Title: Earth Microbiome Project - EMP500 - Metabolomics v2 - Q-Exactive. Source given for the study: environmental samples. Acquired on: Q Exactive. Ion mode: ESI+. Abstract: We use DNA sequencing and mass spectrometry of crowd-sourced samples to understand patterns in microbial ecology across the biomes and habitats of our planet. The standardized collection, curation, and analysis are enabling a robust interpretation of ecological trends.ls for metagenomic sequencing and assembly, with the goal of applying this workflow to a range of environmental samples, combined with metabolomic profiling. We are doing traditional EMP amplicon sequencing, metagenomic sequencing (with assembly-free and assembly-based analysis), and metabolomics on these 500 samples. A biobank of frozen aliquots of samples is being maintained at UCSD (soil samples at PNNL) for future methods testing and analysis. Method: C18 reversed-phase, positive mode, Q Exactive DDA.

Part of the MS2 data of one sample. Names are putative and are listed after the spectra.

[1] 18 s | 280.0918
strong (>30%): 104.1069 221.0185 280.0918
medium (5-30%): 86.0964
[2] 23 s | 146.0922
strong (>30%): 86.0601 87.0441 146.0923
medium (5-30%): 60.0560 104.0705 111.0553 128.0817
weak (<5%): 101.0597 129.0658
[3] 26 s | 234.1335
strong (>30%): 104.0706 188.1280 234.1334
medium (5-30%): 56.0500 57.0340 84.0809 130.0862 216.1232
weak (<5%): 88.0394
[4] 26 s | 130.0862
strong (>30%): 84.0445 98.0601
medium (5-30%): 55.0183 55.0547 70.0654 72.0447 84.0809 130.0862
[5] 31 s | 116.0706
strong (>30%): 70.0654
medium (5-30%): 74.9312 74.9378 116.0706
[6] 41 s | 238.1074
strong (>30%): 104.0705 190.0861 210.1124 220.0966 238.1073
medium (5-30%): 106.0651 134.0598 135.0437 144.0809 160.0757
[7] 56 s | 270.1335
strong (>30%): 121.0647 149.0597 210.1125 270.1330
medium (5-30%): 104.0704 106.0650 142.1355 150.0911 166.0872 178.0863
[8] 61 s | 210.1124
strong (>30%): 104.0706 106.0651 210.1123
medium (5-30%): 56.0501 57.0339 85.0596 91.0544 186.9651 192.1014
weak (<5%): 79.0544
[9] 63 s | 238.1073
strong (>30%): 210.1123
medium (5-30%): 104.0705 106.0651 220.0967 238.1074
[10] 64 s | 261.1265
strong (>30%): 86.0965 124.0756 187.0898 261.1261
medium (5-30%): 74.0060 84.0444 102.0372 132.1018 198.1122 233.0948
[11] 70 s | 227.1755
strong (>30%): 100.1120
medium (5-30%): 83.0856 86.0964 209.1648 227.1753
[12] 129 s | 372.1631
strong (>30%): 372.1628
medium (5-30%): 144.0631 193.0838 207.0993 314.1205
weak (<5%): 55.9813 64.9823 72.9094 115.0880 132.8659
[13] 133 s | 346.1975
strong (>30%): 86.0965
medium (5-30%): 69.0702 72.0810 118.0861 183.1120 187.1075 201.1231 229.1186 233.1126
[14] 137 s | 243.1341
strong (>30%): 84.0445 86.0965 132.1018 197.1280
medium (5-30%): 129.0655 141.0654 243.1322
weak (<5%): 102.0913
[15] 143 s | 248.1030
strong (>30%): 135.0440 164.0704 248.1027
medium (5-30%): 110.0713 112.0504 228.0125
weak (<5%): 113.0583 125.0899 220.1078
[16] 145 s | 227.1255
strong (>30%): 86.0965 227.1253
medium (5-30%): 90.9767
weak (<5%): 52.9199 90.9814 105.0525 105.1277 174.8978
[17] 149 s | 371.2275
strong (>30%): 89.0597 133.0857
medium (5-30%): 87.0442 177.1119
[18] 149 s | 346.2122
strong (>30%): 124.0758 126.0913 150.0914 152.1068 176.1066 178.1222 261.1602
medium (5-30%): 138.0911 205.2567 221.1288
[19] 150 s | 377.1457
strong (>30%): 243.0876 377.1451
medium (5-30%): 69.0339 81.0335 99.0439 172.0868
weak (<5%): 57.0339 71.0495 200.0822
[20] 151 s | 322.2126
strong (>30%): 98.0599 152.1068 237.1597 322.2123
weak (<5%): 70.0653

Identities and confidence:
1 (280.0918): C8H20NO6P, seen as [M+Na]+; assigned to Glycero-3-phosphocholine, C[N+](C)(C)CCOP(=O)([O-])OCC(O)CO. Likely class: Glycerophospholipids. Estimated probability 0.98.
Fragment ions: 280.0918 C8H20NNaO6P+ (precursor); 221.0185 C5H11NaO6P+ loss of C3H9N; 104.1069 C5H14NO+ choline; 86.0964 C5H12N+
Possible structures for C8H20NO6P [M+Na]+ (probability): Glycero-3-phosphocholine, C[N+](C)(C)CCOP(=O)([O-])OCC(O)CO, p=98%; not listed, p=2%
2 (146.0922): Level 2: 4-guanidinobutanoic acid | C5H11N3O2 | [M+H]+ | NC(N)=NCCCC(=O)O.
Fragment ions: 146.0923 C5H12N3O2+ (precursor); 129.0658 C5H9N2O2+ loss of NH3; 128.0817 C5H10N3O+ loss of H2O; 111.0553 C5H7N2O+ loss of H2O + NH3; 104.0705 C4H10NO2+ loss of CH2N2; 87.0441 C4H7O2+ loss of CH5N3; 86.0601 C4H8NO+ loss of CH4N2O
3 (234.1335): Ion C10H20NO5+, likely [M+H]+ of C10H19NO5; structure open.
Fragment ions: 234.1334 C10H20NO5+ (precursor); 216.1232 C10H18NO4+ loss of H2O; 188.1280 C9H18NO3+ loss of CH2O2; 130.0862 C6H12NO2+; 104.0706 C4H10NO2+; 88.0394 C3H6NO2+; 84.0809 C5H10N+; 57.0340 C3H5O+; 56.0500 C3H6N+
Possible structures for C10H19NO5 [M+H]+ (probability): CC(C)CC(NC(C(=O)O)C(C)O)C(=O)O, p=49%; not listed, p=51%
4 (130.0862): Ion C6H12NO2+, likely [M+H]+ of C6H11NO2; structure open.
Fragment ions: 130.0862 C6H12NO2+ (precursor); 98.0601 C5H8NO+ loss of CH4O; 84.0809 C5H10N+ loss of CH2O2; 84.0445 C4H6NO+ loss of C2H6O; 72.0447 C3H6NO+ loss of C3H6O; 70.0654 C4H8N+ loss of C2H4O2; 55.0547 C4H7+ loss of C2H5NO2; 55.0183 C3H3O+ loss of C3H9NO
5 (116.0706): Composition C5H10NO2+; not identified further. May be an in-source fragment. Estimated probability 0.99.
Fragment ions: 116.0706 C5H10NO2+ (precursor); 70.0654 C4H8N+ loss of CH2O2
6 (238.1074): Composition C12H16NO4+; not identified further. Estimated probability 1.00.
Fragment ions: 238.1073 C12H16NO4+ (precursor); 220.0966 C12H14NO3+ loss of H2O; 210.1124 C11H16NO3+ loss of CO; 190.0861 C11H12NO2+ loss of CH4O2; 160.0757 C10H10NO+ loss of C2H6O3; 144.0809 C10H10N+ loss of C2H6O4; 135.0437 C8H7O2+; 134.0598 C8H8NO+; 106.0651 C7H8N+; 104.0705 C4H10NO2+
7 (270.1335): Ion C13H20NO5+, likely [M+H]+ of C13H19NO5; structure open. Estimated probability 0.99.
Fragment ions: 270.1330 C13H20NO5+ (precursor); 210.1125 C11H16NO3+ loss of C2H4O2; 178.0863 C10H12NO2+ loss of C3H8O3; 166.0872 C9H12NO2+; 150.0911 C9H12NO+; 149.0597 C9H9O2+; 121.0647 C8H9O+; 106.0650 C7H8N+; 104.0704 C4H10NO2+
Possible structures for C13H19NO5 [M+H]+ (probability): COC(=O)C(NCC(O)C(O)CO)c1ccccc1 (in silico), p=14%; O=C(O)C(Cc1ccccc1)NCC(O)C(O)CO, p=4%; not listed, p=82%
8 (210.1124): Composition C11H16NO3+; not identified further.
Fragment ions: 210.1123 C11H16NO3+ (precursor); 192.1014 C11H14NO2+ loss of H2O; 106.0651 C7H8N+; 104.0706 C4H10NO2+; 91.0544 C7H7+; 79.0544 C6H7+; 57.0339 C3H5O+; 56.0501 C3H6N+
9 (238.1073): Ion C12H16NO4+, likely [M+H]+ of C12H15NO4; structure open. Estimated probability 0.83.
Fragment ions: 238.1074 C12H16NO4+ (precursor); 220.0967 C12H14NO3+ loss of H2O; 210.1123 C11H16NO3+ loss of CO; 106.0651 C7H8N+; 104.0705 C4H10NO2+
10 (261.1265): Composition C11H21N2O3S+; not identified further. Likely class: Carboxylic acids and derivatives.
Fragment ions: 261.1261 C11H21N2O3S+ (precursor); 233.0948 C9H17N2O3S+ loss of C2H4; 198.1122 C10H16NO3+ loss of CH5NS; 187.0898 C8H15N2OS+ loss of C3H6O2; 132.1018 C6H14NO2+; 124.0756 C7H10NO+; 102.0372 C4H8NS+; 86.0965 C5H12N+; 84.0444 C4H6NO+; 74.0060 C2H4NS+
11 (227.1755): Composition C12H23N2O2+; not identified further.
Fragment ions: 227.1753 C12H23N2O2+ (precursor); 209.1648 C12H21N2O+ loss of H2O; 100.1120 C6H14N+; 86.0964 C5H12N+; 83.0856 C6H11+
12 (372.1631): Unknown.
13 (346.1975): Ion C15H28N3O6+, likely [M+H]+ of C15H27N3O6; structure open.
Fragment ions: 233.1126 C9H17N2O5+; 229.1186 C10H17N2O4+; 201.1231 C9H17N2O3+; 187.1075 C8H15N2O3+; 183.1120 C9H15N2O2+; 118.0861 C5H12NO2+; 86.0965 C5H12N+; 72.0810 C4H10N+; 69.0702 C5H9+
Possible structures for C15H27N3O6 [M+H]+ (probability): Ile-Asp-Val, CCC(C)C(N)C(=O)NC(CC(=O)O)C(=O)NC(C(=O)O)C(C)C, p=48%; Leu-Asp-Val, CC(C)CC(N)C(=O)NC(CC(=O)O)C(=O)NC(C(=O)O)C(C)C, p=17%; not listed, p=35%
14 (243.1341): Ion C11H19N2O4+, likely [M+H]+ of C11H18N2O4; structure open. Estimated probability 0.82.
Fragment ions: 243.1322 C11H19N2O4+ (precursor); 197.1280 C10H17N2O2+ loss of CH2O2; 141.0654 C6H9N2O2+; 132.1018 C6H14NO2+; 129.0655 C5H9N2O2+; 102.0913 C5H12NO+; 86.0965 C5H12N+; 84.0445 C4H6NO+
Possible structures for C11H18N2O4 [M+H]+ (probability): 3-(5-butan-2-yl-3,6-dioxopiperazin-2-yl)propanoic acid, CCC(C)C1NC(=O)C(CCC(=O)O)NC1=O, p=4%; PyroglutamylIsoleucine, CCC(C)C(NC(=O)C1CCC(=O)N1)C(=O)O, p=4%; Pyroglutamylleucine, CC(C)CC(NC(=O)C1CCC(=O)N1)C(=O)O, p=4%; not listed, p=88%
15 (248.1030): Ion C12H14N3O3+, likely [M+H]+ of C12H13N3O3; structure open. Estimated probability 0.97.
Fragment ions: 248.1027 C12H14N3O3+ (precursor); 220.1078 C11H14N3O2+ loss of CO; 164.0704 C9H10NO2+ loss of C3H4N2O; 135.0440 C8H7O2+; 112.0504 C4H6N3O+; 110.0713 C5H8N3+
16 (227.1255): Unassigned.
17 (371.2275): C16H34O9, seen as [M+H]+; assigned to Octaethylene glycol, OCCOCCOCCOCCOCCOCCOCCOCCO.
Fragment ions: 177.1119 C8H17O4+; 89.0597 C4H9O2+; 87.0442 C4H7O2+
Possible structures for C16H34O9 [M+H]+ (probability): Octaethylene glycol, OCCOCCOCCOCCOCCOCCOCCOCCO, p=91%; not listed, p=9%
18 (346.2122): Tentative composition C19H28N3O3+.
Fragment ions: 261.1602 C15H21N2O2+ loss of C4H7NO; 221.1288 C12H17N2O2+; 178.1222 C11H16NO+; 176.1066 C11H14NO+; 152.1068 C9H14NO+; 150.0914 C9H12NO+; 138.0911 C8H12NO+; 126.0913 C7H12NO+; 124.0758 C7H10NO+
19 (377.1457): Putatively Riboflavin (C17H20N4O6, [M+H]+): Cc1cc2nc3c(=O)[nH]c(=O)nc-3n(CC(O)C(O)C(O)CO)c2cc1C.
Fragment ions: 377.1451 C17H21N4O6+ (precursor); 243.0876 C12H11N4O2+; 200.0822 C11H10N3O+; 172.0868 C10H10N3+; 99.0439 C5H7O2+; 81.0335 C5H5O+; 71.0495 C4H7O+; 69.0339 C4H5O+; 57.0339 C3H5O+
20 (322.2126): Ion C17H28N3O3+, likely [M+H]+ of C17H27N3O3; structure open.
Fragment ions: 322.2123 C17H28N3O3+ (precursor); 237.1597 C13H21N2O2+ loss of C4H7NO; 152.1068 C9H14NO+; 98.0599 C5H8NO+; 70.0653 C4H8N+
